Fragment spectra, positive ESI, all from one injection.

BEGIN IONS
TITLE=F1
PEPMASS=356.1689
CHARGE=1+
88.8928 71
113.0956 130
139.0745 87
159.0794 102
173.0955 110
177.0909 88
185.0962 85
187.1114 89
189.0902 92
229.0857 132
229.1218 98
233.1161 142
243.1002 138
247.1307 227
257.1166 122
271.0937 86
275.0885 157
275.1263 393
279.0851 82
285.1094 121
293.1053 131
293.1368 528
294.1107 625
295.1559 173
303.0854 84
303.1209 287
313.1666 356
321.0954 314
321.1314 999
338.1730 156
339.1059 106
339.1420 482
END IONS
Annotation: Ion formula C17H26NO7+; adduct and structure open. Observed at 4.3 min.
Annotated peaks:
339.1420 C17H23O7+ (loss of NH3)
321.1314 C17H21O6+ (loss of H2O + NH3)
303.1209 C17H19O5+ (loss of 2 H2O + NH3)
293.1368 C16H21O5+ (loss of CH5NO2)
279.0851 C14H15O6+ (loss of C3H11NO)
275.1263 C16H19O4+ (loss of CH7NO3)
257.1166 C16H17O3+ (loss of CH9NO4)
243.1002 C15H15O3+
233.1161 C14H17O3+
229.1218 C15H17O2+
229.0857 C14H13O3+
189.0902 C12H13O2+
187.1114 C13H15O+
185.0962 C13H13O+
177.0909 C11H13O2+
173.0955 C12H13O+
159.0794 C11H11O+
139.0745 C8H11O2+
113.0956 C7H13O+

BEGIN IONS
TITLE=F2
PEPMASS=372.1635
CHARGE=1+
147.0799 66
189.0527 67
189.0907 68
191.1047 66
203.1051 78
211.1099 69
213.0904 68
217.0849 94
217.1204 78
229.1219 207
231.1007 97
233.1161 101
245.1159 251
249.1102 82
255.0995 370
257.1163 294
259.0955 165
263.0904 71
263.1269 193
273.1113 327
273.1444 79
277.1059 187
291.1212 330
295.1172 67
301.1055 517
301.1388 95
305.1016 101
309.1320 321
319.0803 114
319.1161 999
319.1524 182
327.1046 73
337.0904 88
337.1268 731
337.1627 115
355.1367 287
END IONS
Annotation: Ion C17H26NO8+, likely [M+NH4]+ of C17H22O8; structure open. Observed at 4.5 min.
Annotated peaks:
355.1367 C17H23O8+ (loss of NH3)
337.1268 C17H21O7+ (loss of H2O + NH3)
319.1161 C17H19O6+ (loss of 2 H2O + NH3)
309.1320 C16H21O6+ (loss of CH5NO2)
305.1016 C16H17O6+ (loss of CH9NO2)
301.1055 C17H17O5+ (loss of H9NO3)
295.1172 C15H19O6+ (loss of C2H7NO2)
291.1212 C16H19O5+ (loss of CH7NO3)
277.1059 C15H17O5+ (loss of C2H9NO3)
273.1113 C16H17O4+ (loss of CH9NO4)
263.1269 C15H19O4+
263.0904 C14H15O5+
259.0955 C15H15O4+
257.1163 C16H17O3+
255.0995 C16H15O3+
249.1102 C14H17O4+
245.1159 C15H17O3+
233.1161 C14H17O3+
231.1007 C14H15O3+
229.1219 C15H17O2+
217.1204 C14H17O2+
213.0904 C14H13O2+
211.1099 C15H15O+
203.1051 C13H15O2+
189.0907 C12H13O2+
147.0799 C10H11O+

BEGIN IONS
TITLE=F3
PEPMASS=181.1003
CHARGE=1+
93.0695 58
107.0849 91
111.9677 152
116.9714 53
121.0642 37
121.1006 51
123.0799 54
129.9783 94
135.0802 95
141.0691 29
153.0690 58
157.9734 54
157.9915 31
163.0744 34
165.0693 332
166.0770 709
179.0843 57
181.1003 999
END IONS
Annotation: Ion formula C14H13+; adduct and structure open. Observed at 4.7 min.
Annotated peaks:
181.1003 precursor
166.0770 C13H10+•
165.0693 C13H9+ (loss of CH4)
153.0690 C12H9+ (loss of C2H4)
141.0691 C11H9+ (loss of C3H4)
93.0695 C7H9+ (loss of C7H4)

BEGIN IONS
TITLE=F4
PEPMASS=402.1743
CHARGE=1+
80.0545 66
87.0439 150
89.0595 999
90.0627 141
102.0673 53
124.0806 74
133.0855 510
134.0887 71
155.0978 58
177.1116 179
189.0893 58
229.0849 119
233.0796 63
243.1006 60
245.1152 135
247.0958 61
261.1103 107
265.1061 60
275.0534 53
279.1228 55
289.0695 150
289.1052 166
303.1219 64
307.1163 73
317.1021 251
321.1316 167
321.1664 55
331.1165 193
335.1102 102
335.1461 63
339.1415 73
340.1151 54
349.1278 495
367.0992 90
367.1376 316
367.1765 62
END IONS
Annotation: Ion C18H28NO9+, likely [M+NH4]+ of C18H24O9; structure open. Observed at 5.1 min.
Annotated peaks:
367.1376 C18H23O8+ (loss of H2O + NH3)
349.1278 C18H21O7+ (loss of 2 H2O + NH3)
339.1415 C17H23O7+ (loss of CH5NO2)
335.1102 C17H19O7+ (loss of CH9NO2)
331.1165 C18H19O6+ (loss of H9NO3)
321.1316 C17H21O6+ (loss of CH7NO3)
307.1163 C16H19O6+ (loss of C2H9NO3)
303.1219 C17H19O5+ (loss of CH9NO4)
289.1052 C16H17O5+
289.0695 C15H13O6+
265.1061 C14H17O5+
261.1103 C15H17O4+
243.1006 C15H15O3+
189.0893 C12H13O2+
177.1116 C8H17O4+
133.0855 C6H13O3+
89.0595 C4H9O2+
87.0439 C4H7O2+

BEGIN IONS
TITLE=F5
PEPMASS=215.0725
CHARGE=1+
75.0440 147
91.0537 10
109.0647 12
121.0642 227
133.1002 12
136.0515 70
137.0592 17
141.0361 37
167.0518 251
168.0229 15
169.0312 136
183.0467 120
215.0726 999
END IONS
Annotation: Ion C10H15O3S+, likely [M+H]+ of C10H14O3S; structure open. Observed at 4.6 min.
Possible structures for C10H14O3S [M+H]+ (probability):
COC(OC)c1ccc(S(C)=O)cc1 (in silico) (14%)
not listed (86%)
Annotated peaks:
215.0726 precursor
183.0467 C9H11O2S+ (loss of CH4O)
169.0312 C8H9O2S+ (loss of C2H6O)
167.0518 C9H11OS+ (loss of CH4O2)
141.0361 C7H9OS+ (loss of C3H6O2)
137.0592 C8H9O2+ (loss of C2H6OS)
136.0515 C8H8O2+•
133.1002 C10H13+ (loss of H2O3S)
121.0642 C8H9O+ (loss of C2H6O2S)
109.0647 C7H9O+
91.0537 C7H7+
75.0440 C3H7O2+

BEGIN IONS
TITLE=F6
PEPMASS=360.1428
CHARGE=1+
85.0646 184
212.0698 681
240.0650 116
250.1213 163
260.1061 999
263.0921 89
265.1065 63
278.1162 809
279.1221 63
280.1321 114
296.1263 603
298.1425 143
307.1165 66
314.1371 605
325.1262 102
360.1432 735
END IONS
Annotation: Ion C19H22NO6+, likely [M+H]+ of C19H21NO6; structure open. Observed at 4.7 min.
Annotated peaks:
360.1432 precursor
314.1371 C18H20NO4+ (loss of CH2O2)
307.1165 C16H19O6+ (loss of C3H3N)
298.1425 C18H20NO3+ (loss of CH2O3)
296.1263 C18H18NO3+ (loss of CH2O2 + H2O)
280.1321 C18H18NO2+ (loss of CH4O4)
278.1162 C18H16NO2+ (loss of CH6O4)
265.1065 C14H17O5+ (loss of C5H5NO)
260.1061 C18H14NO+
250.1213 C17H16NO+
240.0650 C14H10NO3+
212.0698 C13H10NO2+
85.0646 C5H9O+

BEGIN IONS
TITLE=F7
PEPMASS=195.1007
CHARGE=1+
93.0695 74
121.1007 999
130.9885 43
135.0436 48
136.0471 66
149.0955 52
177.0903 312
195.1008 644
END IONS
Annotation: Ion formula C11H15O3+; adduct and structure open. Observed at 4.8 min.
Annotated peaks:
195.1008 precursor
177.0903 C11H13O2+ (loss of H2O)
149.0955 C10H13O+ (loss of CH2O2)
135.0436 C8H7O2+ (loss of C3H8O)
121.1007 C9H13+ (loss of C2H2O3)
93.0695 C7H9+

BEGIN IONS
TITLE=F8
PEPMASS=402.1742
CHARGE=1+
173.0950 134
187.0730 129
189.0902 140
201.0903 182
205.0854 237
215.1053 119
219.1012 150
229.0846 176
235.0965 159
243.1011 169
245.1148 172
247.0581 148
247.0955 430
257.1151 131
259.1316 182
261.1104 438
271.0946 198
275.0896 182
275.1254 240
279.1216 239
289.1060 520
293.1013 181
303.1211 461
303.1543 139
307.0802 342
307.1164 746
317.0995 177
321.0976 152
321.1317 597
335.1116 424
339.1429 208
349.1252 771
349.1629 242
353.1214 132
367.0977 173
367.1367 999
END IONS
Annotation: Ion C18H28NO9+, likely [M+NH4]+ of C18H24O9; structure open. Observed at 4.5 min.
Annotated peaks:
367.1367 C18H23O8+ (loss of H2O + NH3)
353.1214 C17H21O8+ (loss of CH7NO)
339.1429 C17H23O7+ (loss of CH5NO2)
335.1116 C17H19O7+ (loss of CH9NO2)
321.1317 C17H21O6+ (loss of CH7NO3)
317.0995 C17H17O6+ (loss of CH11NO3)
307.1164 C16H19O6+ (loss of C2H9NO3)
307.0802 C15H15O7+ (loss of C3H13NO2)
303.1211 C17H19O5+ (loss of CH9NO4)
293.1013 C15H17O6+
289.1060 C16H17O5+
279.1216 C15H19O5+
275.0896 C15H15O5+
271.0946 C16H15O4+
261.1104 C15H17O4+
259.1316 C16H19O3+
243.1011 C15H15O3+
219.1012 C13H15O3+
215.1053 C14H15O2+
205.0854 C12H13O3+
201.0903 C13H13O2+
189.0902 C12H13O2+
173.0950 C12H13O+

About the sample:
Source given for the study: environmental samples
MS platform: Q Exactive
Study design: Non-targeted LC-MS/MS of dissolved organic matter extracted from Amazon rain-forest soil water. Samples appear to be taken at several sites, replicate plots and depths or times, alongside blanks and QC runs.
Material: soil dissolved organic matter
Extract: solid phase extraction (PPL), methanol
Setting: Amazon rain-forest soil
Method: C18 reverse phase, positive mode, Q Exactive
Data set: Soil DOM
